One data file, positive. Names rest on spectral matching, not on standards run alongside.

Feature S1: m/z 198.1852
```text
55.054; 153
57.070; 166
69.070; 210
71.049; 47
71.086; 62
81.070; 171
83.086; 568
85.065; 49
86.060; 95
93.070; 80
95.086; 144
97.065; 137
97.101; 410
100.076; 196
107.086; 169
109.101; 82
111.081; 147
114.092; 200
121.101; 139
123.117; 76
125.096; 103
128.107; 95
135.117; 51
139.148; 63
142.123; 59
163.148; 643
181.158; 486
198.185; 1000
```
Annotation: The ion is C12H24NO+. Eluted at 5.2 min.
Peak assignments: 55.054 = C4H7+; 57.070 = C4H9+; 69.070 = C5H9+; 71.049 = C4H7O+; 71.086 = C5H11+; 81.070 = C6H9+; 83.086 = C6H11+; 85.065 = C5H9O+; 86.060 = C4H8NO+; 93.070 = C7H9+; 95.086 = C7H11+; 97.065 = C6H9O+; 97.101 = C7H13+; 100.076 = C5H10NO+ loss of C7H14; 107.086 = C8H11+ loss of C4H13NO; 109.101 = C8H13+ loss of C4H11NO; 111.081 = C7H11O+ loss of C5H13N; 114.092 = C6H12NO+ loss of C6H12; 121.101 = C9H13+ loss of C3H11NO; 123.117 = C9H15+ loss of C3H9NO; 125.096 = C8H13O+ loss of C4H11N; 128.107 = C7H14NO+ loss of C5H10; 135.117 = C10H15+ loss of C2H9NO; 139.148 = C10H19+ loss of C2H5NO; 142.123 = C8H16NO+ loss of C4H8; 163.148 = C12H19+ loss of H2O + NH3; 181.158 = C12H21O+ loss of NH3; 198.185 = precursor

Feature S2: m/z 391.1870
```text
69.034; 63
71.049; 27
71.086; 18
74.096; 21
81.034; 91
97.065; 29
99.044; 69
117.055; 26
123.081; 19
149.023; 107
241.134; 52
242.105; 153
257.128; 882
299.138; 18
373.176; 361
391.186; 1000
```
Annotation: Ion C20H27N2O6+, likely [M+H]+ of C20H26N2O6; structure open. Eluted at 4.5 min.
Peak assignments: 69.034 = C4H5O+; 81.034 = C5H5O+; 99.044 = C5H7O2+; 149.023 = C8H5O3+; 241.134 = C15H17N2O+; 242.105 = C14H14N2O2+•; 257.128 = C15H17N2O2+; 373.176 = C20H25N2O5+ loss of H2O; 391.186 = precursor

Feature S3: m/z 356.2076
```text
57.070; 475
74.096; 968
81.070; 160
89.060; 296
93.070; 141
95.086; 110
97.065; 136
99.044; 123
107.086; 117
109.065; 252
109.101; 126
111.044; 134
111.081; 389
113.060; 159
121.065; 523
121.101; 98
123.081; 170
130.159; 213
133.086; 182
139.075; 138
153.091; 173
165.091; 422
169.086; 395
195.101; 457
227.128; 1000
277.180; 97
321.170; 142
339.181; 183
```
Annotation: The ion is C18H30NO6+. Eluted at 5.7 min.
Peak assignments: 57.070 = C4H9+; 81.070 = C6H9+; 89.060 = C4H9O2+; 93.070 = C7H9+; 95.086 = C7H11+; 97.065 = C6H9O+; 99.044 = C5H7O2+; 107.086 = C8H11+; 109.065 = C7H9O+; 109.101 = C8H13+; 111.044 = C6H7O2+; 111.081 = C7H11O+; 113.060 = C6H9O2+; 121.065 = C8H9O+; 121.101 = C9H13+; 123.081 = C8H11O+; 133.086 = C6H13O3+; 139.075 = C8H11O2+; 153.091 = C9H13O2+; 165.091 = C10H13O2+; 169.086 = C9H13O3+; 195.101 = C11H15O3+; 227.128 = C12H19O4+; 277.180 = C17H25O3+ loss of CH5NO3; 321.170 = C18H25O5+ loss of H2O + NH3; 339.181 = C18H27O6+ loss of NH3

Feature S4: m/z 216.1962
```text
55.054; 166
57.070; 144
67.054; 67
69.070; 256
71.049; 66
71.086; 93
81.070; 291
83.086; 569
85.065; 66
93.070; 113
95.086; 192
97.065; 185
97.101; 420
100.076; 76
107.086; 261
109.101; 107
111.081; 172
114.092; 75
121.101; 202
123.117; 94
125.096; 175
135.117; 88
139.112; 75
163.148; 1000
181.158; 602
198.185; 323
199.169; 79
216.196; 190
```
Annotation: The ion is C12H26NO2+. Class: Fatty Acyls. Eluted at 4.9 min.
Peak assignments: 55.054 = C4H7+; 57.070 = C4H9+; 67.054 = C5H7+; 69.070 = C5H9+; 71.049 = C4H7O+; 71.086 = C5H11+; 81.070 = C6H9+; 83.086 = C6H11+; 85.065 = C5H9O+; 93.070 = C7H9+; 95.086 = C7H11+; 97.065 = C6H9O+; 97.101 = C7H13+; 100.076 = C5H10NO+; 107.086 = C8H11+; 109.101 = C8H13+; 111.081 = C7H11O+; 114.092 = C6H12NO+; 121.101 = C9H13+ loss of C3H13NO2; 123.117 = C9H15+ loss of C3H11NO2; 135.117 = C10H15+ loss of C2H11NO2; 139.112 = C9H15O+ loss of C3H11NO; 163.148 = C12H19+ loss of 2 H2O + NH3; 181.158 = C12H21O+ loss of H2O + NH3; 198.185 = C12H24NO+ loss of H2O; 199.169 = C12H23O2+ loss of NH3; 216.196 = precursor

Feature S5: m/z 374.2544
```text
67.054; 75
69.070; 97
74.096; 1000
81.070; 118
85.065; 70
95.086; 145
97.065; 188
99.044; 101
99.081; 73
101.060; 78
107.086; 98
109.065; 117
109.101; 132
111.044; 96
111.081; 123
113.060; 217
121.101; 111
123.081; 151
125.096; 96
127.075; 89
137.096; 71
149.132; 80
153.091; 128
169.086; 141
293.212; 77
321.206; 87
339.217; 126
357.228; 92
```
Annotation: The ion is C19H36NO6+. Eluted at 5.7 min.
Peak assignments: 67.054 = C5H7+; 69.070 = C5H9+; 81.070 = C6H9+; 85.065 = C5H9O+; 95.086 = C7H11+; 97.065 = C6H9O+; 99.044 = C5H7O2+; 99.081 = C6H11O+; 101.060 = C5H9O2+; 107.086 = C8H11+; 109.065 = C7H9O+; 109.101 = C8H13+; 111.044 = C6H7O2+; 111.081 = C7H11O+; 113.060 = C6H9O2+; 121.101 = C9H13+; 123.081 = C8H11O+; 125.096 = C8H13O+; 127.075 = C7H11O2+; 137.096 = C9H13O+; 149.132 = C11H17+; 153.091 = C9H13O2+; 169.086 = C9H13O3+; 293.212 = C18H29O3+ loss of CH7NO3; 321.206 = C19H29O4+ loss of 2 H2O + NH3; 339.217 = C19H31O5+ loss of H2O + NH3; 357.228 = C19H33O6+ loss of NH3

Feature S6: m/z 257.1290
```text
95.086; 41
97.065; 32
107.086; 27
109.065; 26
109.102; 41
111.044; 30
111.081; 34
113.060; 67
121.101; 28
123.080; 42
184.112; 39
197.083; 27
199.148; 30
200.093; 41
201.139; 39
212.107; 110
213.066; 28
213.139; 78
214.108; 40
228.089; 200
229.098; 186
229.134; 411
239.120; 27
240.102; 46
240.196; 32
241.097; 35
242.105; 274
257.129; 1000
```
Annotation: The ion is C15H17N2O2+. Eluted at 4.8 min.
Peak assignments: 95.086 = C7H11+; 97.065 = C6H9O+; 107.086 = C8H11+; 109.065 = C7H9O+; 109.102 = C8H13+; 111.044 = C6H7O2+; 111.081 = C7H11O+; 113.060 = C6H9O2+; 121.101 = C9H13+; 123.080 = C8H11O+; 184.112 = C13H14N+ loss of C2H3NO2; 201.139 = C13H17N2+ loss of C2O2; 212.107 = C14H14NO+ loss of CH3NO; 213.066 = C12H9N2O2+ loss of C3H8; 213.139 = C14H17N2+ loss of CO2; 228.089 = C13H12N2O2+•; 229.134 = C14H17N2O+ loss of CO; 240.102 = C15H14NO2+ loss of NH3; 241.097 = C14H13N2O2+ loss of CH4; 242.105 = C14H14N2O2+•; 257.129 = precursor

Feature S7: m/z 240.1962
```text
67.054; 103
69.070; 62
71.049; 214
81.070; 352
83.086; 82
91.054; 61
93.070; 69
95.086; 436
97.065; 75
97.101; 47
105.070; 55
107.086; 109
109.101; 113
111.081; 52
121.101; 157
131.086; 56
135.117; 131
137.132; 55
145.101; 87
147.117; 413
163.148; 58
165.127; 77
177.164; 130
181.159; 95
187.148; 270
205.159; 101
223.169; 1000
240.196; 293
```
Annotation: The ion is C14H26NO2+. Eluted at 5.6 min.
Peak assignments: 67.054 = C5H7+; 69.070 = C5H9+; 71.049 = C4H7O+; 81.070 = C6H9+; 83.086 = C6H11+; 91.054 = C7H7+; 93.070 = C7H9+; 95.086 = C7H11+; 97.065 = C6H9O+; 97.101 = C7H13+; 105.070 = C8H9+; 107.086 = C8H11+; 109.101 = C8H13+; 111.081 = C7H11O+; 121.101 = C9H13+; 131.086 = C10H11+; 135.117 = C10H15+; 137.132 = C10H17+; 145.101 = C11H13+ loss of C3H13NO2; 147.117 = C11H15+ loss of C3H11NO2; 163.148 = C12H19+ loss of C2H7NO2; 165.127 = C11H17O+ loss of C3H9NO; 177.164 = C13H21+ loss of CH5NO2; 181.159 = C12H21O+ loss of C2H5NO; 187.148 = C14H19+ loss of 2 H2O + NH3; 205.159 = C14H21O+ loss of H2O + NH3; 223.169 = C14H23O2+ loss of NH3; 240.196 = precursor

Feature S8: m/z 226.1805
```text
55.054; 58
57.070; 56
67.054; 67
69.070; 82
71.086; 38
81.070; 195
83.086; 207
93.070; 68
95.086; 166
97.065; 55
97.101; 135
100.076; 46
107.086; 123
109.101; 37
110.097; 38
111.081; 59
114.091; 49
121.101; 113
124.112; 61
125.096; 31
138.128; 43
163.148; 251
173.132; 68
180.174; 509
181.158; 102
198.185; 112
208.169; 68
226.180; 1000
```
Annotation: The ion is C13H24NO2+. Eluted at 5.2 min.
Peak assignments: 55.054 = C4H7+; 57.070 = C4H9+; 67.054 = C5H7+; 69.070 = C5H9+; 71.086 = C5H11+; 81.070 = C6H9+; 83.086 = C6H11+; 93.070 = C7H9+; 95.086 = C7H11+; 97.065 = C6H9O+; 97.101 = C7H13+; 100.076 = C5H10NO+; 107.086 = C8H11+; 109.101 = C8H13+; 110.097 = C7H12N+; 111.081 = C7H11O+; 114.091 = C6H12NO+; 121.101 = C9H13+; 124.112 = C8H14N+; 125.096 = C8H13O+; 138.128 = C9H16N+ loss of C4H8O2; 163.148 = C12H19+ loss of CH5NO2; 173.132 = C13H17+ loss of 2 H2O + NH3; 180.174 = C12H22N+ loss of CH2O2; 181.158 = C12H21O+ loss of CH3NO; 198.185 = C12H24NO+ loss of CO; 208.169 = C13H22NO+ loss of H2O; 226.180 = precursor

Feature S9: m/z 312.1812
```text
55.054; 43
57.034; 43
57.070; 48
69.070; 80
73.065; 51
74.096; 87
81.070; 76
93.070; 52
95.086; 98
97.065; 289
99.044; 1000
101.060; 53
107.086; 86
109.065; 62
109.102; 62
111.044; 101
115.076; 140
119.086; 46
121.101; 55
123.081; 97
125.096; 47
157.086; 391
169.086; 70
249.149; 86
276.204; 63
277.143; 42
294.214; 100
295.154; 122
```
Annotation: The ion is C16H26NO5+. Eluted at 5.7 min.
Peak assignments: 55.054 = C4H7+; 57.034 = C3H5O+; 57.070 = C4H9+; 69.070 = C5H9+; 73.065 = C4H9O+; 81.070 = C6H9+; 93.070 = C7H9+; 95.086 = C7H11+; 97.065 = C6H9O+; 99.044 = C5H7O2+; 101.060 = C5H9O2+; 107.086 = C8H11+; 109.065 = C7H9O+; 109.102 = C8H13+; 111.044 = C6H7O2+; 115.076 = C6H11O2+; 119.086 = C9H11+; 121.101 = C9H13+; 123.081 = C8H11O+; 125.096 = C8H13O+; 157.086 = C8H13O3+; 169.086 = C9H13O3+; 249.149 = C15H21O3+ loss of CH5NO2; 277.143 = C16H21O4+ loss of H2O + NH3; 295.154 = C16H23O5+ loss of NH3

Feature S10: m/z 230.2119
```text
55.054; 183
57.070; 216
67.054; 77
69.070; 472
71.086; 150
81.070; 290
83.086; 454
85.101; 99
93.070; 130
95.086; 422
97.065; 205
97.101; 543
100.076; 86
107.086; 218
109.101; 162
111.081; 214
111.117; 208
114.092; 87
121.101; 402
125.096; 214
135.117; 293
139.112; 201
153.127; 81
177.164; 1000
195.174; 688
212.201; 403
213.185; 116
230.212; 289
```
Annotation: The ion is C13H28NO2+. Class: Fatty Acyls. Eluted at 5.3 min.
Peak assignments: 55.054 = C4H7+; 57.070 = C4H9+; 67.054 = C5H7+; 69.070 = C5H9+; 71.086 = C5H11+; 81.070 = C6H9+; 83.086 = C6H11+; 85.101 = C6H13+; 93.070 = C7H9+; 95.086 = C7H11+; 97.065 = C6H9O+; 97.101 = C7H13+; 100.076 = C5H10NO+; 107.086 = C8H11+; 109.101 = C8H13+; 111.081 = C7H11O+; 111.117 = C8H15+; 114.092 = C6H12NO+; 121.101 = C9H13+; 125.096 = C8H13O+; 135.117 = C10H15+ loss of C3H13NO2; 153.127 = C10H17O+ loss of C3H11NO; 177.164 = C13H21+ loss of 2 H2O + NH3; 195.174 = C13H23O+ loss of H2O + NH3; 212.201 = C13H26NO+ loss of H2O; 213.185 = C13H25O2+ loss of NH3; 230.212 = precursor

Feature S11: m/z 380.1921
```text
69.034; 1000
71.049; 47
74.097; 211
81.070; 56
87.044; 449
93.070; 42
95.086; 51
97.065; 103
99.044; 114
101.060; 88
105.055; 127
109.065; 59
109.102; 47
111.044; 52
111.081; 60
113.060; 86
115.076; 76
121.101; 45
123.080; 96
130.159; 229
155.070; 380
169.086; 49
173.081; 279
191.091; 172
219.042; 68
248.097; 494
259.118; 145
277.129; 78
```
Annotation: The ion is C16H30NO9+. Eluted at 4.6 min.
Peak assignments: 69.034 = C4H5O+; 71.049 = C4H7O+; 81.070 = C6H9+; 87.044 = C4H7O2+; 93.070 = C7H9+; 95.086 = C7H11+; 97.065 = C6H9O+; 99.044 = C5H7O2+; 101.060 = C5H9O2+; 105.055 = C4H9O3+; 109.065 = C7H9O+; 109.102 = C8H13+; 111.044 = C6H7O2+; 111.081 = C7H11O+; 113.060 = C6H9O2+; 115.076 = C6H11O2+; 121.101 = C9H13+; 123.080 = C8H11O+; 155.070 = C8H11O3+; 169.086 = C9H13O3+; 173.081 = C8H13O4+; 191.091 = C8H15O5+; 259.118 = C12H19O6+; 277.129 = C12H21O7+

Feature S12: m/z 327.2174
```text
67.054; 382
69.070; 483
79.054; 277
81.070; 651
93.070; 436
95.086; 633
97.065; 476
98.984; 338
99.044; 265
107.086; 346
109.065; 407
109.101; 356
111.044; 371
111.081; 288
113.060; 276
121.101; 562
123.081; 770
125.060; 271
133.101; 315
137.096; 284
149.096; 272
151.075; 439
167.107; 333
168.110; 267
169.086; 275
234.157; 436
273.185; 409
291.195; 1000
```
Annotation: The ion is C18H31O5+. Eluted at 4.5 min.
Peak assignments: 67.054 = C5H7+; 69.070 = C5H9+; 79.054 = C6H7+; 81.070 = C6H9+; 93.070 = C7H9+; 95.086 = C7H11+; 97.065 = C6H9O+; 99.044 = C5H7O2+; 107.086 = C8H11+; 109.065 = C7H9O+; 109.101 = C8H13+; 111.044 = C6H7O2+; 111.081 = C7H11O+; 113.060 = C6H9O2+; 121.101 = C9H13+; 123.081 = C8H11O+; 125.060 = C7H9O2+; 133.101 = C10H13+; 137.096 = C9H13O+; 149.096 = C10H13O+; 151.075 = C9H11O2+; 167.107 = C10H15O2+; 169.086 = C9H13O3+; 273.185 = C18H25O2+ loss of 3 H2O; 291.195 = C18H27O3+ loss of 2 H2O

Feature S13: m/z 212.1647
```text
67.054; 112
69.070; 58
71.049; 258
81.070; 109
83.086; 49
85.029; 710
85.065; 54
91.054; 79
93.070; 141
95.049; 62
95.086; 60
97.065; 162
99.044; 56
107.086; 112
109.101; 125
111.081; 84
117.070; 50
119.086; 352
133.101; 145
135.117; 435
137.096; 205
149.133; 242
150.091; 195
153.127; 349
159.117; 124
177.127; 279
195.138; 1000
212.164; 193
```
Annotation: The ion is C12H22NO2+. Eluted at 4.6 min.
Peak assignments: 67.054 = C5H7+; 69.070 = C5H9+; 71.049 = C4H7O+; 81.070 = C6H9+; 83.086 = C6H11+; 85.029 = C4H5O2+; 85.065 = C5H9O+; 91.054 = C7H7+; 93.070 = C7H9+; 95.049 = C6H7O+; 95.086 = C7H11+; 97.065 = C6H9O+; 99.044 = C5H7O2+; 107.086 = C8H11+; 109.101 = C8H13+; 111.081 = C7H11O+; 117.070 = C9H9+ loss of C3H13NO2; 119.086 = C9H11+ loss of C3H11NO2; 133.101 = C10H13+ loss of C2H9NO2; 135.117 = C10H15+ loss of C2H7NO2; 137.096 = C9H13O+ loss of C3H9NO; 149.133 = C11H17+ loss of CH5NO2; 150.091 = C9H12NO+ loss of C3H10O; 153.127 = C10H17O+ loss of C2H5NO; 159.117 = C12H15+ loss of 2 H2O + NH3; 177.127 = C12H17O+ loss of H2O + NH3; 195.138 = C12H19O2+ loss of NH3; 212.164 = precursor

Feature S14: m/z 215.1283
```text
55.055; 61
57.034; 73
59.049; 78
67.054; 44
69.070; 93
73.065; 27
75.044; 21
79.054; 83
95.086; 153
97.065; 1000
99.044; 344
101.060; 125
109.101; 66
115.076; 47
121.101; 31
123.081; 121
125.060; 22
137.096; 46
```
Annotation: The ion is C11H19O4+. Eluted at 4.7 min.
Peak assignments: 55.055 = C4H7+; 57.034 = C3H5O+; 59.049 = C3H7O+; 67.054 = C5H7+; 69.070 = C5H9+; 79.054 = C6H7+; 95.086 = C7H11+; 97.065 = C6H9O+; 99.044 = C5H7O2+; 101.060 = C5H9O2+; 109.101 = C8H13+; 115.076 = C6H11O2+; 123.081 = C8H11O+ loss of C3H8O3; 137.096 = C9H13O+ loss of C2H6O3

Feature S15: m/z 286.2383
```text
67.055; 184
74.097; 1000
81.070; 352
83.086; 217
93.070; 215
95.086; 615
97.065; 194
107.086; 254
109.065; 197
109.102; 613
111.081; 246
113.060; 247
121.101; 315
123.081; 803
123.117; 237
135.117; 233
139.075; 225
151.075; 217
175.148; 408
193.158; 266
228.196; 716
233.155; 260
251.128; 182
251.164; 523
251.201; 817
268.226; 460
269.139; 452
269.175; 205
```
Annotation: The ion is C16H32NO3+. Eluted at 5.4 min.
Peak assignments: 67.055 = C5H7+; 81.070 = C6H9+; 83.086 = C6H11+; 93.070 = C7H9+; 95.086 = C7H11+; 97.065 = C6H9O+; 107.086 = C8H11+; 109.065 = C7H9O+; 109.102 = C8H13+; 111.081 = C7H11O+; 113.060 = C6H9O2+; 121.101 = C9H13+; 123.081 = C8H11O+; 123.117 = C9H15+; 135.117 = C10H15+; 139.075 = C8H11O2+; 151.075 = C9H11O2+; 175.148 = C13H19+; 193.158 = C13H21O+ loss of C3H11NO2; 228.196 = C13H26NO2+ loss of C3H6O; 251.201 = C16H27O2+ loss of H2O + NH3; 268.226 = C16H30NO2+ loss of H2O

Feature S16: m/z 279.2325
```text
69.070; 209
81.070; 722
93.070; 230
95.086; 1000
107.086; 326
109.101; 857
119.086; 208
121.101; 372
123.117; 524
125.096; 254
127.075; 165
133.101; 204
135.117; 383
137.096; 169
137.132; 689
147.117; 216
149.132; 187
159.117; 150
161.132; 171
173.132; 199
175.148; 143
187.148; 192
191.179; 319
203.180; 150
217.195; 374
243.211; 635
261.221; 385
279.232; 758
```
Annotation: Level 3: C18H30O2 | [M+H]+ | FA 18:3 or isomer. Eluted at 5.0 min.
Peak assignments: 69.070 = C5H9+; 81.070 = C6H9+; 93.070 = C7H9+; 95.086 = C7H11+; 107.086 = C8H11+; 109.101 = C8H13+; 119.086 = C9H11+; 121.101 = C9H13+; 123.117 = C9H15+; 133.101 = C10H13+; 135.117 = C10H15+; 137.096 = C9H13O+; 137.132 = C10H17+; 147.117 = C11H15+; 149.132 = C11H17+; 161.132 = C12H17+; 243.211 = C18H27+ loss of 2 H2O; 261.221 = C18H29O+ loss of H2O; 279.232 = precursor

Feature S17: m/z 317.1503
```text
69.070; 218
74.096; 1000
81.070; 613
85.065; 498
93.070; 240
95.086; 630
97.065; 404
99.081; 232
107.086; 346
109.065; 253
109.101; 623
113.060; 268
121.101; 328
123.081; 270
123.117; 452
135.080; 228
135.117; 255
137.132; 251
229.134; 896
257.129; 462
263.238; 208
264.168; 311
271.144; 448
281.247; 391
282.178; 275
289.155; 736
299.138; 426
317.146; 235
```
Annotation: Tentative composition C17H21N2O4+. Eluted at 5.2 min.
Peak assignments: 69.070 = C5H9+; 74.096 = C4H12N+; 81.070 = C6H9+; 85.065 = C5H9O+; 93.070 = C7H9+; 95.086 = C7H11+; 97.065 = C6H9O+; 99.081 = C6H11O+; 107.086 = C8H11+; 109.065 = C7H9O+; 109.101 = C8H13+; 113.060 = C6H9O2+; 121.101 = C9H13+; 123.081 = C8H11O+; 123.117 = C9H15+; 135.080 = C9H11O+; 135.117 = C10H15+; 137.132 = C10H17+; 229.134 = C14H17N2O+ loss of C3H4O3; 257.129 = C15H17N2O2+ loss of C2H4O2; 271.144 = C16H19N2O2+ loss of CH2O2; 289.155 = C16H21N2O3+ loss of CO; 299.138 = C17H19N2O3+ loss of H2O; 317.146 = precursor

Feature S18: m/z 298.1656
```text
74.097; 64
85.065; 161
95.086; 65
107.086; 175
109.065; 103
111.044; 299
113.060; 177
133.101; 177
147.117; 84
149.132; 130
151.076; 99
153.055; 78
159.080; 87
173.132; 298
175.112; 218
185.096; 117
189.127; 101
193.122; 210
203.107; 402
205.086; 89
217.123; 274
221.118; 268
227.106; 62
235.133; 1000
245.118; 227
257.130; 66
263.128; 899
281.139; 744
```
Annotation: The ion is C15H24NO5+. Eluted at 4.7 min.
Peak assignments: 85.065 = C5H9O+; 95.086 = C7H11+; 107.086 = C8H11+; 109.065 = C7H9O+; 111.044 = C6H7O2+; 113.060 = C6H9O2+; 133.101 = C10H13+; 147.117 = C11H15+; 149.132 = C11H17+; 151.076 = C9H11O2+; 153.055 = C8H9O3+; 159.080 = C11H11O+; 173.132 = C13H17+; 175.112 = C12H15O+; 185.096 = C13H13O+; 189.127 = C13H17O+; 193.122 = C12H17O2+; 203.107 = C13H15O2+ loss of C2H9NO3; 205.086 = C12H13O3+ loss of C3H11NO2; 217.123 = C14H17O2+ loss of CH7NO3; 221.118 = C13H17O3+ loss of C2H7NO2; 227.106 = C15H15O2+ loss of H9NO3; 235.133 = C14H19O3+ loss of CH5NO2; 245.118 = C15H17O3+ loss of 2 H2O + NH3; 263.128 = C15H19O4+ loss of H2O + NH3; 281.139 = C15H21O5+ loss of NH3

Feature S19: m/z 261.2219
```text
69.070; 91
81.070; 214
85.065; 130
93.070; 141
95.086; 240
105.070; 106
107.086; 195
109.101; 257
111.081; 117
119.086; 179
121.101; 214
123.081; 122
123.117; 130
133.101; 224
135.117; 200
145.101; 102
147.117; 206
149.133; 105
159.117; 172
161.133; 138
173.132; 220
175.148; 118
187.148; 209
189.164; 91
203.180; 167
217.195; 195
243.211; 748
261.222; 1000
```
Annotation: The ion is C18H29O+. Eluted at 5.1 min.
Peak assignments: 69.070 = C5H9+; 81.070 = C6H9+; 85.065 = C5H9O+; 93.070 = C7H9+; 95.086 = C7H11+; 105.070 = C8H9+; 107.086 = C8H11+; 109.101 = C8H13+; 111.081 = C7H11O+; 119.086 = C9H11+; 121.101 = C9H13+; 123.081 = C8H11O+; 123.117 = C9H15+; 133.101 = C10H13+; 135.117 = C10H15+; 145.101 = C11H13+; 147.117 = C11H15+; 149.133 = C11H17+; 159.117 = C12H15+; 161.133 = C12H17+; 173.132 = C13H17+ loss of C5H12O; 175.148 = C13H19+ loss of C5H10O; 187.148 = C14H19+ loss of C4H10O; 189.164 = C14H21+ loss of C4H8O; 203.180 = C15H23+ loss of C3H6O; 217.195 = C16H25+ loss of C2H4O; 243.211 = C18H27+ loss of H2O; 261.222 = precursor

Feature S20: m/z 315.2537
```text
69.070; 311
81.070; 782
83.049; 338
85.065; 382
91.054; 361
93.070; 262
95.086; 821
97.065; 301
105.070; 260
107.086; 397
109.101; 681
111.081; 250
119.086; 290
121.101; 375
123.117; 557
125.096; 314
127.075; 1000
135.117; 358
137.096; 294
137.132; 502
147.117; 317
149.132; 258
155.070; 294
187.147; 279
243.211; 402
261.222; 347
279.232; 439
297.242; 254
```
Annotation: Ion C18H35O4+, likely [M+H]+ of C18H34O4; structure open. Eluted at 5.6 min.
Peak assignments: 69.070 = C5H9+; 81.070 = C6H9+; 83.049 = C5H7O+; 85.065 = C5H9O+; 91.054 = C7H7+; 93.070 = C7H9+; 95.086 = C7H11+; 97.065 = C6H9O+; 105.070 = C8H9+; 107.086 = C8H11+; 109.101 = C8H13+; 111.081 = C7H11O+; 119.086 = C9H11+; 121.101 = C9H13+; 123.117 = C9H15+; 125.096 = C8H13O+; 127.075 = C7H11O2+; 135.117 = C10H15+; 137.096 = C9H13O+; 137.132 = C10H17+; 147.117 = C11H15+; 149.132 = C11H17+; 155.070 = C8H11O3+; 243.211 = C18H27+ loss of H8O4; 261.222 = C18H29O+ loss of 3 H2O; 279.232 = C18H31O2+ loss of 2 H2O; 297.242 = C18H33O3+ loss of H2O

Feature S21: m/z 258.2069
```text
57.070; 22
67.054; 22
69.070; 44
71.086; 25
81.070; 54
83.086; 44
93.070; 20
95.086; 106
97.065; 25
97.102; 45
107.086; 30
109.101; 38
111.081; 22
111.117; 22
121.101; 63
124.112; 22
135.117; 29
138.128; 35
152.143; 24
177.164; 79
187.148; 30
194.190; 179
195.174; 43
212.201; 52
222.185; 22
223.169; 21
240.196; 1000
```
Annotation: Ion C14H28NO3+, likely [M+H]+ of C14H27NO3; structure open. Eluted at 5.6 min.
Structure candidates for C14H27NO3 [M+H]+, most likely first: 12% 14-amino-14-oxotetradecanoic acid, NC(=O)CCCCCCCCCCCCC(=O)O (in silico); 6% 14-amino-7-oxotetradecanoic acid, NCCCCCCCC(=O)CCCCCC(=O)O; 82% not listed
Peak assignments: 69.070 = C5H9+; 81.070 = C6H9+; 83.086 = C6H11+; 95.086 = C7H11+; 97.102 = C7H13+; 121.101 = C9H13+; 177.164 = C13H21+ loss of CH7NO3; 194.190 = C13H24N+ loss of CH2O2 + H2O; 195.174 = C13H23O+ loss of CH5NO2; 212.201 = C13H26NO+ loss of CH2O2; 240.196 = C14H26NO2+ loss of H2O

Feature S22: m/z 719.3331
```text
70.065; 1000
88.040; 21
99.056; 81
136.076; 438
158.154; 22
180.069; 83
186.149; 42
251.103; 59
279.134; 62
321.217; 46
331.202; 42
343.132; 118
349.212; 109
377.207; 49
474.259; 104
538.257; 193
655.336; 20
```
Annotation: Ion C35H51N4O10S+, likely [M+H]+ of C35H50N4O10S; structure open. Eluted at 5.0 min.
Peak assignments: 70.065 = C4H8N+; 99.056 = C4H7N2O+; 136.076 = C8H10NO+; 180.069 = C6H14NO3S+; 186.149 = C10H20NO2+; 251.103 = C12H15N2O4+; 279.134 = C14H19N2O4+; 321.217 = C18H29N2O3+; 331.202 = C19H27N2O3+; 349.212 = C19H29N2O4+; 377.207 = C20H29N2O5+

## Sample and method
Study organism: Cyanobacteria
MS platform: Q Exactive
Study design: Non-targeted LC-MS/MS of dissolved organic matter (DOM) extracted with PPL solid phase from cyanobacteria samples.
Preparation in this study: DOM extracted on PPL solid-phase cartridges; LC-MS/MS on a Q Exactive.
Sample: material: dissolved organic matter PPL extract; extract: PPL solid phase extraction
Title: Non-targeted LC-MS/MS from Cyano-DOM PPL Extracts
